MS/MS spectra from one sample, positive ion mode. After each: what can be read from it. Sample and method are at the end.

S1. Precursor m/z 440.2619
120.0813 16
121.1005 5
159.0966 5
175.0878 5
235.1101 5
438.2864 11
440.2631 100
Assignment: Unknown. It comes off at 4.0 min.

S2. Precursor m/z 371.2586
107.0872 20
119.0865 20 C9H11+
145.1010 32 C11H13+
147.1180 20
159.1177 38 C12H15+
171.1173 15 C13H15+
173.1320 17 C13H17+ (loss of C11H18O3)
183.1174 19 C14H15+ (loss of C10H20O3)
185.1321 18 C14H17+ (loss of C10H18O3)
197.1318 22 C15H17+ (loss of C9H18O3)
199.1495 15
211.1488 27 C16H19+ (loss of C8H16O3)
213.1632 22 C16H21+ (loss of C8H14O3)
245.1538 21 C16H21O2+ (loss of C8H14O)
259.1700 24 C17H23O2+ (loss of C7H12O)
335.2370 24 C24H31O+ (loss of 2 H2O)
353.2471 86 C24H33O2+ (loss of H2O)
371.2574 100 precursor
Assignment: Composition C24H35O3+; not identified further. Class: Steroids and steroid derivatives. Estimated probability 1.00. It comes off at 4.5 min.

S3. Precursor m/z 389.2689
119.0851 14 C9H11+
133.1000 21
135.1189 13
145.1007 52 C11H13+
147.1165 75 C11H15+
157.1016 16 C12H13+
159.1165 30 C12H15+
161.1329 15 C12H17+
199.1476 31 C15H19+ (loss of C9H18O4)
201.1640 13 C15H21+ (loss of C9H16O4)
213.1636 40 C16H21+ (loss of C8H16O4)
225.1640 13 C17H21+ (loss of C7H16O4)
307.2432 25 C23H31+ (loss of CH6O4)
325.2522 100 C23H33O+ (loss of CH2O2 + H2O)
326.2578 24
335.2354 22
353.2473 35 C24H33O2+ (loss of 2 H2O)
371.2570 24 C24H35O3+ (loss of H2O)
Assignment: Composition C24H37O4+; not identified further. Class: Steroids and steroid derivatives. Estimated probability 1.00. It comes off at 5.7 min.

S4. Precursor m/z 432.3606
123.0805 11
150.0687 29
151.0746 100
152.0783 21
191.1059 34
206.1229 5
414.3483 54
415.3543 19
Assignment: Not annotated. It comes off at 8.7 min.

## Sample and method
Source: Mus musculus
MS platform: impact
Method: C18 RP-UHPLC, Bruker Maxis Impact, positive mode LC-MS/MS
